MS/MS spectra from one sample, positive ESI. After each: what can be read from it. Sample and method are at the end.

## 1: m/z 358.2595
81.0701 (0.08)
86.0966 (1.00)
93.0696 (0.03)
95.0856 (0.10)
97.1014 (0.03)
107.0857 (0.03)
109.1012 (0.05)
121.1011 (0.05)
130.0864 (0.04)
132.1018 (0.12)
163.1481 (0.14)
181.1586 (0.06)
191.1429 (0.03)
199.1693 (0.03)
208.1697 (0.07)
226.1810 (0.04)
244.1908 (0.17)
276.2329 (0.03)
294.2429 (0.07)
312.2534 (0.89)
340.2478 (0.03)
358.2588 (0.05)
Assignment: C19H36NO5+; most likely C19H35NO5 as [M+H]+. No structure assigned. Likely class: Carboxylic acids and derivatives. Estimated probability 0.86. Eluted at 8.8 min.
Assigned peaks: 358.2588 C19H36NO5+ (precursor); 312.2534 C18H34NO3+ loss of CH2O2; 294.2429 C18H32NO2+ loss of CH2O2 + H2O; 244.1908 C13H26NO3+; 208.1697 C13H22NO+; 181.1586 C12H21O+; 163.1481 C12H19+; 132.1018 C6H14NO2+; 121.1011 C9H13+; 109.1012 C8H13+; 95.0856 C7H11+; 86.0966 C5H12N+; 81.0701 C6H9+

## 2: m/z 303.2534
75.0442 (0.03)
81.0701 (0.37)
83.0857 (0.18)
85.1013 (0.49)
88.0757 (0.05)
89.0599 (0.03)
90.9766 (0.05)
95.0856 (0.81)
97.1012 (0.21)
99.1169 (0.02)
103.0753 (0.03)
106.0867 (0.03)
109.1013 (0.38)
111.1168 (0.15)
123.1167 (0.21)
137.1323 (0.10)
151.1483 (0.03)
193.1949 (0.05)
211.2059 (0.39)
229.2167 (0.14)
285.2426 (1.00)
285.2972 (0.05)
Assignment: C17H34O4, [M+H]+: MG 14:0 or an isomer (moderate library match). Compound class: monoacylglycerol. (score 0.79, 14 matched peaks). Eluted at 8.8 min.
Assigned peaks: 285.2426 C17H33O3+ loss of H2O; 229.2167 C14H29O2+ loss of C3H6O2; 211.2059 C14H27O+ loss of C3H8O3; 193.1949 C14H25+; 137.1323 C10H17+; 123.1167 C9H15+; 111.1168 C8H15+; 109.1013 C8H13+; 97.1012 C7H13+; 95.0856 C7H11+; 85.1013 C6H13+; 83.0857 C6H11+; 81.0701 C6H9+; 75.0442 C3H7O2+

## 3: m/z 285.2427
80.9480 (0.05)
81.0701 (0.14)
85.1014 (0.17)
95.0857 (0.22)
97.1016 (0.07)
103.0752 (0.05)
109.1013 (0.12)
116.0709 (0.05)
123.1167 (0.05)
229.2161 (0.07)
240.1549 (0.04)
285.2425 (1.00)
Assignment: Ion formula C17H33O3+; adduct and structure open. Estimated probability 1.00. Eluted at 8.8 min.
Assigned peaks: 285.2425 C17H33O3+ (precursor); 229.2161 C14H29O2+ loss of C3H4O; 123.1167 C9H15+; 109.1013 C8H13+; 103.0752 C5H11O2+; 97.1016 C7H13+; 95.0857 C7H11+; 85.1014 C6H13+; 81.0701 C6H9+

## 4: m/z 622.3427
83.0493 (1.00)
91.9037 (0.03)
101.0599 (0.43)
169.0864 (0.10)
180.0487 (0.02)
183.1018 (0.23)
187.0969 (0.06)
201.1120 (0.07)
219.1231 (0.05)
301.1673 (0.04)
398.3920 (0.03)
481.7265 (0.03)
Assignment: C29H52NO13+; most likely C29H48O13 as [M+NH4]+. No structure assigned. Likely class: Carboxylic acids and derivatives. Estimated probability 0.97. Eluted at 8.9 min.
Assigned peaks: 219.1231 C10H19O5+; 201.1120 C10H17O4+; 187.0969 C9H15O4+; 183.1018 C10H15O3+; 169.0864 C9H13O3+; 101.0599 C5H9O2+; 83.0493 C5H7O+

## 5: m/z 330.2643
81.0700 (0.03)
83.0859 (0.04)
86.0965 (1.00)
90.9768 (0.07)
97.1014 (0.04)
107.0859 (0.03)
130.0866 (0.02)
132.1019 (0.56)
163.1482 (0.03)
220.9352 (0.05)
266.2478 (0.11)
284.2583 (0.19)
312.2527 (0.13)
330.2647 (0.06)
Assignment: C18H36NO4+; most likely C18H35NO4 as [M+H]+. No structure assigned. Likely class: Carboxylic acids and derivatives. Estimated probability 0.98. Eluted at 8.9 min.
Assigned peaks: 330.2647 C18H36NO4+ (precursor); 312.2527 C18H34NO3+ loss of H2O; 284.2583 C17H34NO2+ loss of CH2O2; 266.2478 C17H32NO+ loss of CH2O2 + H2O; 132.1019 C6H14NO2+; 86.0965 C5H12N+

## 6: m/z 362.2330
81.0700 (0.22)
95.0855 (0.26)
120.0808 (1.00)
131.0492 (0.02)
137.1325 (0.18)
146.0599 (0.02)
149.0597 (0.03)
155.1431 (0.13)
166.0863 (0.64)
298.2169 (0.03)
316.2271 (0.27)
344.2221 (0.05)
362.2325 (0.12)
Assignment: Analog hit: 3-hydroxyundecanoyl phenylalanine | CCCCCCCCC(O)CC(=O)NC(Cc1ccccc1)C(=O)O | [M+H]+ | delta +12.0000 | +C. That gives C21H31NO4 ([M+H]+). The link is tentative. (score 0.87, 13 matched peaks). Eluted at 8.9 min.
Assigned peaks: 362.2325 C21H32NO4+ (precursor); 344.2221 C21H30NO3+ loss of H2O; 316.2271 C20H30NO2+ loss of CH2O2; 298.2169 C20H28NO+ loss of CH2O2 + H2O; 166.0863 C9H12NO2+; 149.0597 C9H9O2+; 146.0599 C9H8NO+; 131.0492 C9H7O+; 120.0808 C8H10N+; 95.0855 C7H11+; 81.0700 C6H9+

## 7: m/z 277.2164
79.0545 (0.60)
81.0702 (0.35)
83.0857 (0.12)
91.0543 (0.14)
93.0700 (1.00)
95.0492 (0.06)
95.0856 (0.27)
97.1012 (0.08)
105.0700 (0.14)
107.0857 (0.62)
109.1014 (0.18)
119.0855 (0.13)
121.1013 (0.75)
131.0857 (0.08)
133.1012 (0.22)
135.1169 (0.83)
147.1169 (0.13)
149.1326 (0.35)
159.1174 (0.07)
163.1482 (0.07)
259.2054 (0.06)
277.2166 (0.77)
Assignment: Ion formula C18H29O2+; adduct and structure open. Estimated probability 1.00. Eluted at 8.9 min.
Assigned peaks: 277.2166 C18H29O2+ (precursor); 259.2054 C18H27O+ loss of H2O; 163.1482 C12H19+; 159.1174 C12H15+; 149.1326 C11H17+; 147.1169 C11H15+; 135.1169 C10H15+; 133.1012 C10H13+; 131.0857 C10H11+; 121.1013 C9H13+; 119.0855 C9H11+; 109.1014 C8H13+; 107.0857 C8H11+; 105.0700 C8H9+; 97.1012 C7H13+; 95.0856 C7H11+; 95.0492 C6H7O+; 93.0700 C7H9+; 91.0543 C7H7+; 83.0857 C6H11+; 81.0702 C6H9+; 79.0545 C6H7+

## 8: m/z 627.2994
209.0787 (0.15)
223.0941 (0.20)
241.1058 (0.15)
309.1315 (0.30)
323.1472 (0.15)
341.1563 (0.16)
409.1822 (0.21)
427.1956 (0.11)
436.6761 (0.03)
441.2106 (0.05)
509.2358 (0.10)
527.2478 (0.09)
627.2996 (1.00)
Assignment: C29H48NaO13+; most likely C29H48O13 as [M+Na]+. No structure assigned. Estimated probability 0.91. Eluted at 8.9 min.
Assigned peaks: 627.2996 C29H48NaO13+ (precursor); 509.2358 C24H38NaO10+; 441.2106 C20H34NaO9+; 409.1822 C19H30NaO8+; 341.1563 C15H26NaO7+; 323.1472 C15H24NaO6+; 309.1315 C14H22NaO6+; 241.1058 C10H18NaO5+; 223.0941 C10H16NaO4+; 209.0787 C9H14NaO4+

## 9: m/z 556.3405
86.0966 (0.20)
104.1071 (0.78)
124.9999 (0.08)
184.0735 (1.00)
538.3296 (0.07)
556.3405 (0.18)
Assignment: lysophosphatidylcholine; LPC 21:5; C29H50NO7P; [M+H]+. The chain is known only by its carbons and double bonds. Eluted at 9.0 min.
Assigned peaks: 556.3405 C29H51NO7P+ (precursor); 538.3296 C29H49NO6P+ loss of H2O; 184.0735 C5H15NO4P+; 124.9999 C2H6O4P+; 104.1071 C5H14NO+; 86.0966 C5H12N+

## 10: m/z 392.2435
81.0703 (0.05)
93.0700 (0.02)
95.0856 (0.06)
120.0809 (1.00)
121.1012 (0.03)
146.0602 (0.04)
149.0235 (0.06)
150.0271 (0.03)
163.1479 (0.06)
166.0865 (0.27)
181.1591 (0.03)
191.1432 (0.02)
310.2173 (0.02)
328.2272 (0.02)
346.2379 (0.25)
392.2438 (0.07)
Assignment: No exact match. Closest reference: 3-hydroxylauroyl phenylalanine, CCCCCCCCCC(O)CC(=O)NC(Cc1ccccc1)C(=O)O ([M+H]+ 364.2482), shifted by +27.9949 (+CO). That gives C22H33NO5 ([M+H]+). The scaffold is a hypothesis. Eluted at 9.0 min.
Assigned peaks: 392.2438 C22H34NO5+ (precursor); 346.2379 C21H32NO3+ loss of CH2O2; 328.2272 C21H30NO2+ loss of CH2O2 + H2O; 191.1432 C13H19O+; 181.1591 C12H21O+; 166.0865 C9H12NO2+; 163.1479 C12H19+; 146.0602 C9H8NO+; 121.1012 C9H13+; 120.0809 C8H10N+; 95.0856 C7H11+; 93.0700 C7H9+; 81.0703 C6H9+

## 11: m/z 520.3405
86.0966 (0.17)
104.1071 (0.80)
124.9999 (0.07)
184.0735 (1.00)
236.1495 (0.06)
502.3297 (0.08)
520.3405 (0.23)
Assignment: Lipid: LPC 18:2 (C26H50NO7P, [M+H]+). Eluted at 9.0 min.
Assigned peaks: 520.3405 C26H51NO7P+ (precursor); 502.3297 C26H49NO6P+ loss of H2O; 184.0735 C5H15NO4P+; 124.9999 C2H6O4P+; 104.1071 C5H14NO+; 86.0966 C5H12N+

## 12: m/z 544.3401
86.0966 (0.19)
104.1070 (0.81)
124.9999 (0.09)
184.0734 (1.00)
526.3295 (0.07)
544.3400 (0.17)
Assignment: LPC 20:4, C28H50NO7P, [M+H]+; lysophosphatidylcholine by its class-specific fragments. The chain is known only by its carbons and double bonds. Eluted at 9.0 min.
Assigned peaks: 544.3400 C28H51NO7P+ (precursor); 526.3295 C28H49NO6P+ loss of H2O; 184.0734 C5H15NO4P+; 124.9999 C2H6O4P+; 104.1070 C5H14NO+; 86.0966 C5H12N+

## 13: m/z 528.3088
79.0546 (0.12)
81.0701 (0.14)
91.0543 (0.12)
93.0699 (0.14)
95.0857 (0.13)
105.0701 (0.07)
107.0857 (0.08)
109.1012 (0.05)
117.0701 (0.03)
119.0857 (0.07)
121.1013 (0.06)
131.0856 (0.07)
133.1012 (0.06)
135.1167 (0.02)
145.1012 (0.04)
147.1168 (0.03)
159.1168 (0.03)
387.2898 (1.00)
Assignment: lysophosphatidylethanolamine; LPE 22:5; C27H46NO7P; [M+H]+. Eluted at 9.1 min.
Assigned peaks: 387.2898 C25H39O3+; 133.1012 C10H13+; 131.0856 C10H11+; 121.1013 C9H13+; 119.0857 C9H11+; 109.1012 C8H13+; 107.0857 C8H11+; 105.0701 C8H9+; 95.0857 C7H11+; 93.0699 C7H9+; 91.0543 C7H7+; 81.0701 C6H9+; 79.0546 C6H7+

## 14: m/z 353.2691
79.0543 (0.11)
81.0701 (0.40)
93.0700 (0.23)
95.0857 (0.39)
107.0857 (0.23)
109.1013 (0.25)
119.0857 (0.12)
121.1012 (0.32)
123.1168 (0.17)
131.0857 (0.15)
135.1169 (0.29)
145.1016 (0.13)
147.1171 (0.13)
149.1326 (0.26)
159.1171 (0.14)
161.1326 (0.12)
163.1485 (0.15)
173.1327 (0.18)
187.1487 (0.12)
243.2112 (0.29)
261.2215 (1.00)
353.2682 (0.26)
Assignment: Ion formula C21H37O4+; adduct and structure open. Likely class: Fatty Acyls. Estimated probability 1.00. Eluted at 9.1 min.
Assigned peaks: 353.2682 C21H37O4+ (precursor); 261.2215 C18H29O+ loss of C3H8O3; 243.2112 C18H27+; 187.1487 C14H19+; 173.1327 C13H17+; 163.1485 C12H19+; 161.1326 C12H17+; 159.1171 C12H15+; 149.1326 C11H17+; 147.1171 C11H15+; 145.1016 C11H13+; 135.1169 C10H15+; 131.0857 C10H11+; 123.1168 C9H15+; 121.1012 C9H13+; 119.0857 C9H11+; 109.1013 C8H13+; 107.0857 C8H11+; 95.0857 C7H11+; 93.0700 C7H9+; 81.0701 C6H9+; 79.0543 C6H7+

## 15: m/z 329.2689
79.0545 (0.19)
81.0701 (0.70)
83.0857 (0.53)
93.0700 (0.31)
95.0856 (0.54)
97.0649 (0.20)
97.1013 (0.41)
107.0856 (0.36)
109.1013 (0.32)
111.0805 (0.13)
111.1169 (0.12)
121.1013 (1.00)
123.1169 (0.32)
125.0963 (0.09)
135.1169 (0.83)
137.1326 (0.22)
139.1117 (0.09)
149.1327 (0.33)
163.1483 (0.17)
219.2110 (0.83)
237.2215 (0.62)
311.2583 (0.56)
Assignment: Ion formula C19H37O4+; adduct and structure open. Estimated probability 1.00. Eluted at 9.1 min.
Assigned peaks: 311.2583 C19H35O3+ loss of H2O; 237.2215 C16H29O+ loss of C3H8O3; 219.2110 C16H27+; 163.1483 C12H19+; 149.1327 C11H17+; 139.1117 C9H15O+; 137.1326 C10H17+; 135.1169 C10H15+; 125.0963 C8H13O+; 123.1169 C9H15+; 121.1013 C9H13+; 111.1169 C8H15+; 111.0805 C7H11O+; 109.1013 C8H13+; 107.0856 C8H11+; 97.1013 C7H13+; 97.0649 C6H9O+; 95.0856 C7H11+; 93.0700 C7H9+; 83.0857 C6H11+; 81.0701 C6H9+; 79.0545 C6H7+

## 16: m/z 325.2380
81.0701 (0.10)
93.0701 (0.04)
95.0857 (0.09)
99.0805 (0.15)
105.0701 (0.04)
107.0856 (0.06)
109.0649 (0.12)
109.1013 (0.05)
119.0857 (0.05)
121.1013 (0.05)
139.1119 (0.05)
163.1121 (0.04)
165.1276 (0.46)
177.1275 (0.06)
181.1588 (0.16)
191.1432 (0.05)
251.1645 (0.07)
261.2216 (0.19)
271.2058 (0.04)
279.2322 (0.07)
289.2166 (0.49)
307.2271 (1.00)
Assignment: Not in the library, but it fragments like FA 18:2;O offset by +27.9949 = +CO. Likely C19H32O4, observed as [M+H]+. The scaffold is a hypothesis. Eluted at 9.1 min.
Assigned peaks: 307.2271 C19H31O3+ loss of H2O; 289.2166 C19H29O2+ loss of 2 H2O; 279.2322 C18H31O2+ loss of CH2O2; 271.2058 C19H27O+ loss of 3 H2O; 261.2216 C18H29O+ loss of CH2O2 + H2O; 251.1645 C15H23O3+ loss of C4H10O; 191.1432 C13H19O+; 181.1588 C12H21O+; 177.1275 C12H17O+; 165.1276 C11H17O+; 163.1121 C11H15O+; 139.1119 C9H15O+; 121.1013 C9H13+; 119.0857 C9H11+; 109.1013 C8H13+; 109.0649 C7H9O+; 107.0856 C8H11+; 105.0701 C8H9+; 99.0805 C6H11O+; 95.0857 C7H11+; 93.0701 C7H9+; 81.0701 C6H9+

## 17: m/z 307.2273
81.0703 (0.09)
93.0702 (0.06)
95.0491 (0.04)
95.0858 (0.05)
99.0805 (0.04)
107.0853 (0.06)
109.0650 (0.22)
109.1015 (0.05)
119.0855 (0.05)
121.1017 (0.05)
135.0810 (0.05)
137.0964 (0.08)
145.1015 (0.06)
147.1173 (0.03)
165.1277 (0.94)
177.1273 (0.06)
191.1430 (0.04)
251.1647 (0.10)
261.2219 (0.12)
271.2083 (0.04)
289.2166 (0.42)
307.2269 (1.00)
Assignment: Ion formula C19H31O3+; adduct and structure open. Estimated probability 1.00. Eluted at 9.1 min.
Assigned peaks: 307.2269 C19H31O3+ (precursor); 289.2166 C19H29O2+ loss of H2O; 261.2219 C18H29O+ loss of CH2O2; 251.1647 C15H23O3+ loss of C4H8; 191.1430 C13H19O+; 177.1273 C12H17O+; 165.1277 C11H17O+; 145.1015 C11H13+; 137.0964 C9H13O+; 135.0810 C9H11O+; 121.1017 C9H13+; 119.0855 C9H11+; 109.1015 C8H13+; 109.0650 C7H9O+; 107.0853 C8H11+; 99.0805 C6H11O+; 95.0858 C7H11+; 95.0491 C6H7O+; 93.0702 C7H9+; 81.0703 C6H9+

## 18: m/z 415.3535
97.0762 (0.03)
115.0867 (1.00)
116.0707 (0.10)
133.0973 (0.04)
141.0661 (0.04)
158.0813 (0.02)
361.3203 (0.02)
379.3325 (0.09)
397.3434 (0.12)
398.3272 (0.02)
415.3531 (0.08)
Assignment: C23H47N2O4+; most likely C23H46N2O4 as [M+H]+. No structure assigned. Estimated probability 1.00. Eluted at 9.1 min.
Ranked candidates for C23H46N2O4 [M+H]+: 0.20 3-hydroxyoctadecanoyl ornithine, CCCCCCCCCCCCCCCC(O)CC(=O)NC(CCCN)C(=O)O; 0.80 not listed
Assigned peaks: 415.3531 C23H47N2O4+ (precursor); 397.3434 C23H45N2O3+ loss of H2O; 379.3325 C23H43N2O2+ loss of 2 H2O; 116.0707 C5H10NO2+; 115.0867 C5H11N2O+

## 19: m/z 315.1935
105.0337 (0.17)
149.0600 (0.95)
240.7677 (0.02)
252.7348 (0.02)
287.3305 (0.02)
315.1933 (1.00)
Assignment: Ion formula C18H28NaO3+; adduct and structure open. Another ion of the same compound would help confirm this. Estimated probability 0.94. Eluted at 9.1 min.
Assigned peaks: 315.1933 C18H28NaO3+ (precursor); 149.0600 C9H9O2+; 105.0337 C7H5O+

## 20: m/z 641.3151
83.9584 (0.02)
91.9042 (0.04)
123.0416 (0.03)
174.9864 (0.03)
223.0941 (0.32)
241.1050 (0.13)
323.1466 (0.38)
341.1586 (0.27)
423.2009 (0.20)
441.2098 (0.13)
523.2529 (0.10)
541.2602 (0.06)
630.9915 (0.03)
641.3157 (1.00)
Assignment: C30H50NaO13+; most likely C30H50O13 as [M+Na]+. No structure assigned. Estimated probability 0.97. Eluted at 9.2 min.
Assigned peaks: 641.3157 C30H50NaO13+ (precursor); 441.2098 C20H34NaO9+; 323.1466 C15H24NaO6+; 241.1050 C10H18NaO5+; 223.0941 C10H16NaO4+; 123.0416 C5H8NaO2+

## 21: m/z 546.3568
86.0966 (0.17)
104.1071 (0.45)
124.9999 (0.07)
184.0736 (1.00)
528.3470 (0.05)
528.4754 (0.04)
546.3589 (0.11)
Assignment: [M+H]+ of LPC 20:3, C28H52NO7P (rule-based lipid annotation). Eluted at 9.2 min.
Assigned peaks: 546.3589 C28H53NO7P+ (precursor); 528.3470 C28H51NO6P+ loss of H2O; 184.0736 C5H15NO4P+; 124.9999 C2H6O4P+; 104.1071 C5H14NO+; 86.0966 C5H12N+

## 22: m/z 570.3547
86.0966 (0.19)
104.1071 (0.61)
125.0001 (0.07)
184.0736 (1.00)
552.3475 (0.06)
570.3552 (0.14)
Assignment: [M+H]+ of LPC 22:5, C30H52NO7P (rule-based lipid annotation). Eluted at 9.2 min.
Assigned peaks: 570.3552 C30H53NO7P+ (precursor); 552.3475 C30H51NO6P+ loss of H2O; 184.0736 C5H15NO4P+; 125.0001 C2H6O4P+; 104.1071 C5H14NO+; 86.0966 C5H12N+

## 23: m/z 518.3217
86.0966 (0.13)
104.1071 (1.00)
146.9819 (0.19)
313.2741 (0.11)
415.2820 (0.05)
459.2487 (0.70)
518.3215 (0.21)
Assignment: C24H50NO7P, seen as [M+Na]+: LPC 16:0. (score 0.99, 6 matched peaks). Eluted at 9.2 min.
Assigned peaks: 518.3215 C24H50NNaO7P+ (precursor); 459.2487 C21H41NaO7P+ loss of C3H9N; 313.2741 C19H37O3+; 146.9819 C2H5NaO4P+; 104.1071 C5H14NO+; 86.0966 C5H12N+

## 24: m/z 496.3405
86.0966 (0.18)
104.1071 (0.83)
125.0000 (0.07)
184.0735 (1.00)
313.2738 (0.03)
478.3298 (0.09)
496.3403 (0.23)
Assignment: [M+H]+ of LPC 16:0, C24H50NO7P (rule-based lipid annotation). Eluted at 9.2 min.
Assigned peaks: 496.3403 C24H51NO7P+ (precursor); 478.3298 C24H49NO6P+ loss of H2O; 184.0735 C5H15NO4P+; 125.0000 C2H6O4P+; 104.1071 C5H14NO+; 86.0966 C5H12N+

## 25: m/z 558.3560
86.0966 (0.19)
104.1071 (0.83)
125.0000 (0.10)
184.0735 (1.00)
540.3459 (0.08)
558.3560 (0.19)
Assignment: lysophosphatidylcholine; LPC 21:4; C29H52NO7P; [M+H]+. Double-bond position and branching are not determined. Eluted at 9.2 min.
Assigned peaks: 558.3560 C29H53NO7P+ (precursor); 540.3459 C29H51NO6P+ loss of H2O; 184.0735 C5H15NO4P+; 125.0000 C2H6O4P+; 104.1071 C5H14NO+; 86.0966 C5H12N+

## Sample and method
Source given for the study: intertidal stromatolite eubacteria ensemble
Mass spectrometer: Q Exactive
Preparation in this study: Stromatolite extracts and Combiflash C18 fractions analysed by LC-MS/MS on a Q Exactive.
This injection: material: stromatolite; flag: 7; setting: intertidal pool
Data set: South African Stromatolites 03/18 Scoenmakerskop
